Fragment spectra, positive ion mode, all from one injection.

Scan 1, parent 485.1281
{"peakList": [[82.0860,5.3],[87.0669,6.4],[87.0729,5.1],[102.0347,5.5],[140.0680,7.5],[143.0108,7.5,"C7H4NaO2+"],[203.0526,100.0,"C6H12NaO6+"],[215.0581,7.7],[323.0732,28.4,"C13H16NaO8+"],[485.1290,74.8,"C19H26NaO13+ (precursor)"]]}
Likely formula C19H26O13 ([M+Na]+, ion C19H26NaO13+). Observed at 0.6 min.
Chance of each structure for C19H26O13 [M+Na]+: O=C(OCC1OC(OC2(CO)OC(CO)C(O)C2O)C(O)C(O)C1O)c1ccccc1O (10%); O=C(OCC1OC(OC2(CO)OC(CO)C(O)C2O)C(O)C(O)C1O)c1ccc(O)cc1 (6%); none of these (84%)

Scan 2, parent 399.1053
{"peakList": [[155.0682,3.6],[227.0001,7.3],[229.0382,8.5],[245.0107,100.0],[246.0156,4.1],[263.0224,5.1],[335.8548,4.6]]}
Unknown. Observed at 1.2 min.

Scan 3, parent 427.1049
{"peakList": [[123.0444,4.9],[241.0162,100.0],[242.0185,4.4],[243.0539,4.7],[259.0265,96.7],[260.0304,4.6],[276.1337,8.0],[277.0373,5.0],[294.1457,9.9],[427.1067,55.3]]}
No annotation. Observed at 2.4 min.

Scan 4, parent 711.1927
{"peakList": [[123.0442,42.5,"C7H7O2+"],[127.0391,100.0,"C6H7O3+"],[135.0441,11.7,"C8H7O2+"],[139.0392,82.6,"C7H7O3+"],[163.0393,44.3,"C9H7O3+"],[247.0599,33.3,"C13H11O5+"],[287.0551,12.7,"C15H11O6+"],[289.0701,15.2,"C15H13O6+"],[291.0862,37.2,"C15H15O6+"],[409.0954,10.6]]}
Likely formula C35H34O16 ([M+H]+, ion C35H35O16+). Observed at 1.7 min.
Chance of each structure for C35H34O16 [M+H]+: Oc1cc(O)c2c(c1)OC(c1ccc(O)c(O)c1)C(OC1OCC(O)C(O)C1O)C2c1c(O)cc(O)c2c1OC(c1ccc(O)c(O)c1)C(O)C2 (in silico) (5%); Oc1cc(O)c2c(c1)OC(c1ccc(O)c(O)c1)C(O)C2c1c(O)cc(O)c2c1OC(c1ccc(O)c(O)c1)C(OC1OCC(O)C(O)C1O)C2 (in silico) (3%); Oc1cc(O)c2c(c1)OC(c1ccc(O)c(O)c1)C(O)C2c1c(OC2OCC(O)C(O)C2O)cc(O)c2c1OC(c1ccc(O)c(O)c1)C(O)C2 (3%); none of these (89%)

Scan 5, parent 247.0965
{"peakList": [[151.0394,14.0,"C8H7O3+ loss of C6H8O"],[159.0805,15.2,"C11H11O+ loss of C3H4O3"],[187.0756,17.4,"C12H11O2+ loss of C2H4O2"],[187.1115,23.6],[189.0909,20.2,"C12H13O2+ loss of C2H2O2"],[205.1228,12.8],[219.1016,14.9,"C13H15O3+ loss of CO"],[229.0865,24.7,"C14H13O3+ loss of H2O"],[229.1214,17.1],[247.0966,100.0,"C14H15O4+ (precursor)"]]}
Composition C14H15O4+; not identified further. Observed at 2.4 min.

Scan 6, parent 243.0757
{"peakList": [[81.0702,3.5],[84.0811,2.9],[99.0441,2.9],[102.0913,3.9],[109.0649,4.3],[123.0806,11.3],[125.0968,3.0],[197.0720,2.6],[215.0821,99.9,"C12H11N2O2+ loss of CO"],[243.0770,100.0,"C13H11N2O3+ (precursor)"]]}
Likely formula C13H10N2O3 ([M+H]+, ion C13H11N2O3+). Observed at 1.9 min.

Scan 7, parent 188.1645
{"peakList": [[55.0547,6.1,"C4H7+"],[88.1121,8.9,"C5H14N+"],[100.0759,6.8,"C5H10NO+ loss of C5H12O"],[101.0598,18.3,"C5H9O2+ loss of C5H13N"],[105.0703,2.9],[129.0912,100.0,"C7H13O2+ loss of C3H9N"],[143.0855,2.3],[147.0804,2.4],[161.0967,3.3],[188.1649,49.1,"C10H22NO2+ (precursor)"]]}
Composition C10H22NO2+; not identified further. Observed at 1.4 min.

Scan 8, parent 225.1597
{"peakList": [[95.0493,38.9,"C6H7O+"],[99.0442,9.6,"C5H7O2+"],[109.0649,11.4,"C7H9O+"],[121.1013,5.5],[123.0805,16.3,"C8H11O+"],[139.0755,15.4,"C8H11O2+ loss of C4H10N2"],[149.0963,9.6,"C10H13O+ loss of C2H8N2O"],[207.0658,5.4],[207.1504,67.6,"C12H19N2O+ loss of H2O"],[225.1608,100.0,"C12H21N2O2+ (precursor)"]]}
Likely formula C12H20N2O2 ([M+H]+, ion C12H21N2O2+). Observed at 2.4 min.

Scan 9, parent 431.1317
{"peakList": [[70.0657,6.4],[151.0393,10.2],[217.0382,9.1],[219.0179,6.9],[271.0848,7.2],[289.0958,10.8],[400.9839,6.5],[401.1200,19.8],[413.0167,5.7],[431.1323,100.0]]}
No annotation. Observed at 1.9 min.

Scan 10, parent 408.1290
{"peakList": [[81.0338,16.3,"C5H5O+"],[85.0286,9.5,"C4H5O2+"],[106.0289,72.8,"C6H4NO+"],[109.0285,20.2,"C6H5O2+"],[124.0395,100.0,"C6H6NO2+"],[127.0393,10.6,"C6H7O3+"],[250.0713,33.1,"C12H12NO5+"],[268.0818,22.0,"C12H14NO6+"],[349.1839,81.8],[350.1879,20.0]]}
Likely formula C19H21NO9 ([M+H]+, ion C19H22NO9+). Observed at 2.5 min.
Chance of each structure for C19H21NO9 [M+H]+: COc1cc(O)ccc1OC1OC(COC(=O)c2cccnc2)C(O)C(O)C1O (in silico) (9%); COc1cc(OC2OC(COC(=O)c3cccnc3)C(O)C(O)C2O)ccc1O (in silico) (3%); none of these (88%)

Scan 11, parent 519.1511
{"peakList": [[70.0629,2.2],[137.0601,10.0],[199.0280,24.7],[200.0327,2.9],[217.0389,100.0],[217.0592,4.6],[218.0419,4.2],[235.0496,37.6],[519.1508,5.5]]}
Unknown. Observed at 1.9 min.

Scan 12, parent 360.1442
{"peakList": [[70.0655,3.9],[123.0443,10.7,"C7H7O2+"],[147.0440,5.0,"C9H7O2+"],[165.0552,3.9],[190.0863,11.3,"C11H12NO2+"],[191.0706,34.7,"C11H11O3+"],[208.0972,100.0,"C11H14NO3+"],[209.1009,5.5],[325.1082,4.6,"C19H17O5+ loss of H2O + NH3"],[360.1438,15.6,"C19H22NO6+ (precursor)"]]}
Composition C19H22NO6+; not identified further. Observed at 2.2 min.

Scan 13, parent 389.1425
{"peakList": [[87.0443,7.9,"C4H7O2+"],[131.0707,2.5,"C6H11O3+"],[178.9848,1.6],[185.0810,8.8,"C9H13O4+"],[227.1756,1.6],[242.0988,1.7],[245.1009,2.6,"C9H18NaO6+"],[327.1412,15.9,"C14H24NaO7+ loss of CH2O3"],[329.1198,2.6,"C13H22NaO8+ loss of C2H4O2"],[389.1410,100.0,"C15H26NaO10+ (precursor)"]]}
Likely formula C15H26O10 ([M+Na]+, ion C15H26NaO10+). Observed at 2.1 min.
Chance of each structure for C15H26O10 [M+Na]+: CC(C)OC1OC(COC(=O)CC(C)(O)CC(=O)O)C(O)C(O)C1O (10%); CC(C)OC1OC(CO)C(OC(=O)CC(C)(O)CC(=O)O)C(O)C1O (4%); none of these (86%)

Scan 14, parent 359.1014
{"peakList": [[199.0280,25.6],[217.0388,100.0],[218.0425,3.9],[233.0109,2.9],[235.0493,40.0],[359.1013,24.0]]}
Unknown. Observed at 1.9 min.

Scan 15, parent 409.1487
{"peakList": [[125.0599,100.0,"C7H9O2+"],[135.0446,14.1,"C8H7O2+"],[137.0601,11.5,"C8H9O2+"],[149.0599,8.8,"C9H9O2+"],[151.0394,53.4,"C8H7O3+"],[165.0548,25.4,"C9H9O3+"],[167.0708,27.3,"C9H11O3+"],[177.0555,13.3,"C10H9O3+"],[195.0652,23.1,"C10H11O4+"],[213.0762,51.9,"C10H13O5+"]]}
Likely formula C20H24O9 ([M+H]+, ion C20H25O9+). Observed at 1.9 min.
Chance of each structure for C20H24O9 [M+H]+: COc1cc(C(=O)C(CO)Oc2ccc(C(O)C(O)CO)cc2OC)ccc1O (in silico) (8%); COc1cc(C(O)C(CO)Oc2c(OC)cc(C(=O)CO)cc2OC)ccc1O (3%); none of these (89%)

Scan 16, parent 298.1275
{"peakList": [[101.0599,23.6,"C5H9O2+"],[120.0809,67.6,"C8H10N+"],[132.0809,34.9,"C9H10N+"],[179.0820,32.8],[180.0290,23.0,"C8H6NO4+"],[234.1128,100.0,"C13H16NO3+ loss of CH2O2 + H2O"],[252.1228,22.9,"C13H18NO4+ loss of CH2O2"],[262.1076,62.3,"C14H16NO4+ loss of 2 H2O"],[280.1186,89.3,"C14H18NO5+ loss of H2O"],[298.1298,69.4,"C14H20NO6+ (precursor)"]]}
Likely formula C14H19NO6 ([M+H]+, ion C14H20NO6+). Class: Carboxylic acids and derivatives. Observed at 0.5 min.
Chance of each structure for C14H19NO6 [M+H]+: O=C(O)C(Cc1ccccc1)NCC1(O)OCC(O)C1O (24%); O=C(O)C(Cc1ccccc1)NCC(=O)C(O)C(O)CO (19%); none of these (57%)

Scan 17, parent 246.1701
{"peakList": [[99.0443,10.9,"C5H7O2+"],[114.0669,7.0],[115.0754,16.7,"C6H11O2+"],[182.1538,6.7,"C11H20NO+ loss of CH2O2 + H2O"],[187.0966,100.0,"C9H15O4+ loss of C3H9N"],[199.0646,15.9],[200.1645,6.1,"C11H22NO2+ loss of CH2O2"],[201.0546,12.0],[217.0751,23.6],[246.1703,33.8,"C12H24NO4+ (precursor)"]]}
Composition C12H24NO4+; not identified further. Observed at 1.0 min.

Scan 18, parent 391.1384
{"peakList": [[123.0438,7.4,"C7H7O2+"],[137.0599,100.0,"C8H9O2+"],[149.0240,22.7,"C8H5O3+"],[149.0596,52.1,"C9H9O2+"],[151.0394,29.6,"C8H7O3+"],[161.0602,7.0,"C10H9O2+"],[193.0502,8.6,"C10H9O4+"],[273.1121,14.0,"C16H17O4+"],[299.0916,7.9,"C17H15O5+ loss of C3H8O3"],[329.1027,11.3,"C18H17O6+ loss of C2H6O2"]]}
Ion formula probably C20H23O8+. Observed at 1.9 min.

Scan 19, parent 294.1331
{"peakList": [[71.0859,51.1,"C5H11+"],[99.0443,9.5,"C5H7O2+"],[99.0806,33.6,"C6H11O+"],[124.0396,24.0,"C6H6NO2+"],[127.1121,10.2,"C8H15O+"],[189.1274,9.7,"C13H17O+"],[211.0759,8.4,"C14H11O2+ loss of CH9NO3"],[276.1236,12.4,"C15H18NO4+ loss of H2O"],[277.1235,11.4],[294.1341,100.0,"C15H20NO5+ (precursor)"]]}
Likely formula C15H19NO5 ([M+H]+, ion C15H20NO5+). Observed at 2.6 min.

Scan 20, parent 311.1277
{"peakList": [[183.0808,4.4,"C13H11O+"],[211.0757,100.0,"C14H11O2+"],[212.0790,6.1],[225.0914,10.6,"C15H13O2+ loss of C4H6O2"],[249.0913,3.2],[251.1071,5.6,"C17H15O2+ loss of C2H4O2"],[253.0862,18.7,"C16H13O3+ loss of C3H6O"],[269.1174,4.2,"C17H17O3+ loss of C2H2O"],[275.1069,5.9,"C19H15O2+ loss of 2 H2O"],[293.1160,3.0]]}
Composition C19H19O4+; not identified further. Observed at 2.3 min.

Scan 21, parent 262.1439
{"peakList": [[95.0857,18.9,"C7H11+"],[108.0808,2.9,"C7H10N+"],[123.0807,4.2,"C8H11O+"],[141.0910,4.4,"C8H13O2+"],[147.0805,3.6,"C10H11O+"],[159.1019,10.7,"C8H15O3+"],[167.0705,6.5,"C9H11O3+ loss of C6H9N"],[175.0758,6.3,"C11H11O2+ loss of C4H9NO"],[246.1122,3.5,"C14H16NO3+ loss of CH4"],[262.1439,100.0,"C15H20NO3+ (precursor)"]]}
Composition C15H20NO3+; not identified further. Observed at 2.4 min.

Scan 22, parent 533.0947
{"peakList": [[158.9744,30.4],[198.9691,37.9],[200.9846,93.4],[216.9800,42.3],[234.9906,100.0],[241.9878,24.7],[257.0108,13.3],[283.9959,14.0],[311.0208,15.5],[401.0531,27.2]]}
No annotation. Observed at 2.0 min.

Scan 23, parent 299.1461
{"peakList": [[89.0597,1.0,"C4H9O2+"],[167.0684,0.9,"C7H12NaO3+"],[181.0493,3.0],[183.1014,1.5,"C10H15O3+"],[197.0778,1.0,"C8H14NaO4+"],[241.1055,1.0,"C10H18NaO5+ loss of C3H6O"],[251.1257,11.9,"C12H20NaO4+ loss of CH4O2"],[269.1355,1.0,"C12H22NaO5+ loss of CH2O"],[281.1357,14.9,"C13H22NaO5+ loss of H2O"],[299.1463,100.0,"C13H24NaO6+ (precursor)"]]}
Likely formula C13H24O6 ([M+Na]+, ion C13H24NaO6+). Observed at 1.6 min.

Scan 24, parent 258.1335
{"peakList": [[70.0654,23.4,"C4H8N+"],[84.0810,32.7,"C5H10N+"],[97.0285,42.4,"C5H5O2+"],[104.1068,22.7,"C5H14NO+"],[112.0394,21.5,"C5H6NO2+"],[143.0579,24.0],[164.1070,27.8,"C10H14NO+ loss of C2H6O4"],[210.1134,25.0,"C11H16NO3+ loss of CH4O2"],[212.1290,55.9,"C11H18NO3+ loss of CH2O2"],[258.1354,100.0,"C12H20NO5+ (precursor)"]]}
Composition C12H20NO5+; not identified further. Observed at 0.4 min.

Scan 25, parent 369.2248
{"peakList": [[70.0655,0.6],[167.0692,0.5],[351.1776,2.9],[351.2154,9.6,"C18H32NaO5+ loss of H2O"],[352.2169,1.0],[369.2262,100.0,"C18H34NaO6+ (precursor)"]]}
Likely formula C18H34O6 ([M+Na]+, ion C18H34NaO6+). Observed at 2.6 min.
Chance of each structure for C18H34O6 [M+Na]+: Phloionic acid, O=C(O)CCCCCCCC(O)C(O)CCCCCCCC(=O)O (14%); 13-(2,3-dihydroxycyclopentyl)-6,7-dihydroxytridecanoic acid, O=C(O)CCCCC(O)C(O)CCCCCCC1CCC(O)C1O (3%); none of these (83%)

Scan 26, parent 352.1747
{"peakList": [[87.0442,12.5,"C4H7O2+"],[89.0600,29.5,"C4H9O2+"],[123.0441,16.7,"C7H7O2+"],[135.0679,6.8],[136.0765,11.8,"C8H10NO+"],[165.0548,12.3,"C9H9O3+"],[170.1181,6.6,"C9H16NO2+"],[288.1600,17.4,"C17H22NO3+ loss of CH2O2 + H2O"],[306.1698,100.0,"C17H24NO4+ loss of CH2O2"],[352.1776,51.6,"C18H26NO6+ (precursor)"]]}
Ion formula probably C18H26NO6+. Observed at 2.5 min.

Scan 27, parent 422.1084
{"peakList": [[81.0337,22.9,"C5H5O+"],[106.0289,86.4,"C6H4NO+"],[109.0286,22.1,"C6H5O2+"],[124.0395,100.0,"C6H6NO2+"],[127.0391,14.6,"C6H7O3+"],[137.0235,33.8,"C7H5O3+"],[250.0713,40.4,"C12H12NO5+"],[268.0818,42.3,"C12H14NO6+"],[391.1941,17.0],[404.0984,15.9,"C19H18NO9+ loss of H2O"]]}
Likely formula C19H19NO10 ([M+H]+, ion C19H20NO10+). Observed at 2.5 min.

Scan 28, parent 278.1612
{"peakList": [[95.0490,1.0],[109.0646,1.9,"C7H9O+"],[123.0441,1.1],[136.0620,28.0,"C5H6N5+"],[137.0597,2.1,"C8H9O2+"],[164.0571,2.7,"C6H6N5O+"],[178.0723,1.9,"C7H8N5O+"],[221.0809,2.0],[260.1502,13.4,"C13H18N5O+ loss of H2O"],[278.1613,100.0,"C13H20N5O2+ (precursor)"]]}
Ion formula probably C13H20N5O2+. Observed at 2.3 min.
Chance of each structure for C13H19N5O2 [M+H]+: CCCC=CC(O)C(CO)n1cnc2c(N)ncnc21 (in silico) (11%); none of these (89%)

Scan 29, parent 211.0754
{"peakList": [[95.0493,4.9,"C6H7O+"],[99.0441,6.1],[153.0701,6.6,"C12H9+ loss of C2H2O2"],[155.0856,14.5,"C12H11+ loss of C2O2"],[165.0700,12.5,"C13H9+ loss of CH2O2"],[181.0651,7.3,"C13H9O+ loss of CH2O"],[183.0806,25.1,"C13H11O+ loss of CO"],[193.0654,4.6,"C14H9O+ loss of H2O"],[193.0860,7.5],[211.0759,100.0,"C14H11O2+ (precursor)"]]}
Composition C14H11O2+; not identified further. Observed at 2.5 min.

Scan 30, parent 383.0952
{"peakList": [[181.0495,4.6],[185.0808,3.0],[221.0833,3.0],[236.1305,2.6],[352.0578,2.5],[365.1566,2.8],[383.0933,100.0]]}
Not annotated. Observed at 2.0 min.

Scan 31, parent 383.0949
{"peakList": [[185.0156,2.3],[185.0422,28.8,"C6H10NaO5+"],[203.0227,2.8],[221.0422,18.3,"C9H10NaO5+"],[281.8444,2.8],[383.0949,100.0,"C15H20NaO10+ (precursor)"]]}
Likely formula C15H20O10 ([M+Na]+, ion C15H20NaO10+). Observed at 0.7 min.
Chance of each structure for C15H20O10 [M+Na]+: Glucosyringic acid, COc1cc(C(=O)O)cc(OC)c1OC1OC(CO)C(O)C(O)C1O (14%); Benzoic acid + 1O, 2MeO, O-Hex, COc1cc(C(=O)OC2OC(CO)C(O)C(O)C2O)cc(OC)c1O (8%); COc1cc(C(=O)OC2OC(CO)C(O)C(O)C2O)cc(O)c1OC (3%); none of these (75%)

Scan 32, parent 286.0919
{"peakList": [[70.0655,4.8,"C4H8N+"],[85.0285,4.1,"C4H5O2+"],[101.0599,5.9,"C5H9O2+"],[106.0288,14.7,"C6H4NO+"],[124.0395,100.0,"C6H6NO2+"],[168.0772,5.6],[250.0710,7.4,"C12H12NO5+ loss of 2 H2O"],[268.0841,4.0],[268.1302,9.7],[286.0926,42.8,"C12H16NO7+ (precursor)"]]}
Composition C12H16NO7+; not identified further. Observed at 0.4 min.

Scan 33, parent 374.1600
{"peakList": [[123.0442,42.4,"C7H7O2+"],[150.0916,46.4,"C9H12NO+"],[175.0754,15.7,"C11H11O2+"],[177.0549,12.7,"C10H9O3+"],[177.0912,9.9,"C11H13O2+"],[204.1024,34.7,"C12H14NO2+"],[205.0498,13.6,"C11H9O4+"],[222.1130,100.0,"C12H16NO3+"],[356.1495,11.4,"C20H22NO5+ loss of H2O"],[374.1605,30.0,"C20H24NO6+ (precursor)"]]}
Composition C20H24NO6+; not identified further. Observed at 2.5 min.

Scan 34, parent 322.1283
{"peakList": [[69.0338,5.3,"C4H5O+"],[84.0805,6.2,"C5H10N+"],[85.0285,11.6,"C4H5O2+"],[123.0439,7.6,"C7H7O2+"],[127.0382,3.5,"C6H7O3+"],[142.0652,24.7,"C10H8N+"],[144.0807,10.8,"C10H10N+"],[160.0759,70.8,"C10H10NO+"],[161.0793,3.4],[322.1272,100.0,"C16H20NO6+ (precursor)"]]}
Likely formula C16H19NO6 ([M+H]+, ion C16H20NO6+). Observed at 0.4 min.

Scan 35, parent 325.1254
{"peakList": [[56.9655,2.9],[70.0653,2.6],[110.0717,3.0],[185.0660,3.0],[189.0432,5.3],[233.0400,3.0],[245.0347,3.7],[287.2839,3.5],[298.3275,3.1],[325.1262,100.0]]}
Unknown. Observed at 0.7 min.

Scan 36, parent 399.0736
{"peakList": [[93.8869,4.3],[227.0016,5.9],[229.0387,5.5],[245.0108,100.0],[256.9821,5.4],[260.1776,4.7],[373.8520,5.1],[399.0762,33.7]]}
Not annotated. Observed at 1.2 min.

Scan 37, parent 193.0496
{"peakList": [[105.0700,11.6,"C8H9+ loss of C2O4"],[119.0857,11.7],[123.0443,18.7,"C7H7O2+ loss of C3H2O2"],[133.0652,12.1],[135.0443,34.4,"C8H7O2+ loss of C2H2O2"],[137.0236,74.0,"C7H5O3+ loss of C3H4O"],[147.0443,22.8,"C9H7O2+ loss of CH2O2"],[147.0810,14.4],[165.0551,57.3,"C9H9O3+ loss of CO"],[193.0499,100.0,"C10H9O4+ (precursor)"]]}
Composition C10H9O4+; not identified further. May be an in-source fragment. Observed at 1.9 min.

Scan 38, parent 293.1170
{"peakList": [[211.0757,35.9,"C14H11O2+ loss of C5H6O"],[233.0965,11.8,"C17H13O+ loss of C2H4O2"],[247.1119,12.4,"C18H15O+ loss of CH2O2"],[249.0913,9.1,"C17H13O2+ loss of C2H4O"],[251.1068,50.6,"C17H15O2+ loss of C2H2O"],[257.0963,28.8,"C19H13O+ loss of 2 H2O"],[265.1226,12.9,"C18H17O2+ loss of CO"],[275.1069,100.0,"C19H15O2+ loss of H2O"],[276.1108,9.3],[293.1177,83.2,"C19H17O3+ (precursor)"]]}
Composition C19H17O3+; not identified further. Observed at 2.3 min.

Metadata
Organism or sample type: Homo sapiens
Mass spectrometer: Q Exactive
Preparation in this study: Swabs extracted with 100% water, 50% or 90% ethanol, or 50% or 90% methanol; C18 reversed-phase UHPLC, Q Exactive, positive mode LC-MS/MS.
Run details: extract: 90% methanol; method: C18 RP-UHPLC Q Exactive positive; material: feces; swab type: S3
Project: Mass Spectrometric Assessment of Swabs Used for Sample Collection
